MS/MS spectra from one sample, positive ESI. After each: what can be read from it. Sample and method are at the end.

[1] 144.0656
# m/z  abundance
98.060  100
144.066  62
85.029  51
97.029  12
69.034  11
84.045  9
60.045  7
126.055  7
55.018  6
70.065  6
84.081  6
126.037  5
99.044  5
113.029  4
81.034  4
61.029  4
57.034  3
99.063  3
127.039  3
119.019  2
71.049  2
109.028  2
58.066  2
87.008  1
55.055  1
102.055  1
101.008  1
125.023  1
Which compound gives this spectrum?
The ion is C6H10NO3+. RT = 0.3 min.
Peaks: m/z 55.018 C3H3O+ | m/z 60.045 C2H6NO+ | m/z 69.034 C4H5O+ | m/z 70.065 C4H8N+ | m/z 84.045 C4H6NO+ | m/z 85.029 C4H5O2+ | m/z 97.029 C5H5O2+ | m/z 98.060 C5H8NO+ | m/z 99.044 C5H7O2+ | m/z 126.055 C6H8NO2+ | m/z 144.066 precursor

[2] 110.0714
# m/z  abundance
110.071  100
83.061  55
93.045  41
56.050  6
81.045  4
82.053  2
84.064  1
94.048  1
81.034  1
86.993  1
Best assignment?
The ion is C5H8N3+. May be an in-source fragment. RT = 0.3 min.
Peaks: m/z 56.050 C3H6N+ | m/z 81.045 C4H5N2+ | m/z 83.061 C4H7N2+ | m/z 93.045 C5H5N2+ | m/z 110.071 precursor

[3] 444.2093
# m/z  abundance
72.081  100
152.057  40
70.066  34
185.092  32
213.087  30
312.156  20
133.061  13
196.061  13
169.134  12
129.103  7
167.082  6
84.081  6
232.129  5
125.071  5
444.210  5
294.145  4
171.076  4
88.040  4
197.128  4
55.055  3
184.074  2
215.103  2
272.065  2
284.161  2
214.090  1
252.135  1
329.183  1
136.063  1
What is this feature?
Ion C18H30N5O8+, likely [M+H]+ of C18H29N5O8; structure open. Likely class: Polypeptides. RT = 0.4 min.
Peaks: m/z 70.066 C4H8N+ | m/z 72.081 C4H10N+ | m/z 84.081 C5H10N+ | m/z 125.071 C6H9N2O+ | m/z 129.103 C6H13N2O+ | m/z 133.061 C4H9N2O3+ | m/z 152.057 C5H6N5O+ | m/z 167.082 C8H11N2O2+ | m/z 169.134 C9H17N2O+ | m/z 171.076 C7H11N2O3+ | m/z 185.092 C8H13N2O3+ | m/z 196.061 C9H10NO4+ | m/z 213.087 C9H13N2O4+ | m/z 232.129 C9H18N3O4+ | m/z 294.145 C14H20N3O4+ | m/z 312.156 C14H22N3O5+ | m/z 444.210 precursor
Structure candidates for C18H29N5O8 [M+H]+, most likely first: CC(C)C(NC(=O)C1CCCN1C(=O)C(N)CC(=O)O)C(=O)NC(CC(N)=O)C(=O)O (in silico) 18% | something else 82%

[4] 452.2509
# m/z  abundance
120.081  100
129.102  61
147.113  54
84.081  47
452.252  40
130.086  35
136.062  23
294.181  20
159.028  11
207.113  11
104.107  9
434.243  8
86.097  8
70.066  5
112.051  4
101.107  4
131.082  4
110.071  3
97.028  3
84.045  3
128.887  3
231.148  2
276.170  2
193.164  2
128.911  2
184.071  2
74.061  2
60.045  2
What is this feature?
Ion C21H34N5O6+, likely [M+H]+ of C21H33N5O6; structure open. Likely class: Polypeptides. RT = 0.4 min.
Peaks: m/z 70.066 C4H8N+ | m/z 84.081 C5H10N+ | m/z 86.097 C5H12N+ | m/z 101.107 C5H13N2+ | m/z 104.107 C5H14NO+ | m/z 112.051 C4H6N3O+ | m/z 120.081 C8H10N+ | m/z 129.102 C6H13N2O+ | m/z 130.086 C6H12NO2+ | m/z 136.062 C5H6N5+ | m/z 147.113 C6H15N2O2+ | m/z 159.028 C4H5N3O4+• | m/z 207.113 C11H15N2O2+ | m/z 294.181 C15H24N3O3+ | m/z 452.252 precursor
Structure candidates for C21H33N5O6 [M+H]+, most likely first: CC(N)C(=O)NC(CO)C(=O)NC(Cc1ccccc1)C(=O)NC(CCCCN)C(=O)O (in silico) 22% | something else 78%

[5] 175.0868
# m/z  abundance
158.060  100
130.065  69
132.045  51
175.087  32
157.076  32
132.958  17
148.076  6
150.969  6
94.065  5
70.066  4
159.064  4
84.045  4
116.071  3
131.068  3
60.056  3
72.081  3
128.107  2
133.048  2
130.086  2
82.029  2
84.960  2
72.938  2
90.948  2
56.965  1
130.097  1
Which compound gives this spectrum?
The ion is C10H11N2O+. RT = 0.4 min.
Peaks: m/z 70.066 C4H8N+ | m/z 94.065 C6H8N+ | m/z 130.065 C9H8N+ | m/z 132.045 C8H6NO+ | m/z 148.076 C9H10NO+ | m/z 157.076 C10H9N2+ | m/z 158.060 C10H8NO+ | m/z 175.087 precursor

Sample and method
Source: Mus musculus
Mass spectrometer: Q Exactive
Preparation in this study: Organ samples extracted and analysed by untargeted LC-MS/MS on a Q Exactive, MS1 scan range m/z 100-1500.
This injection: sex: female
Title: ABX 3D Mouse Plates 22-28
Tags: 3DMouse
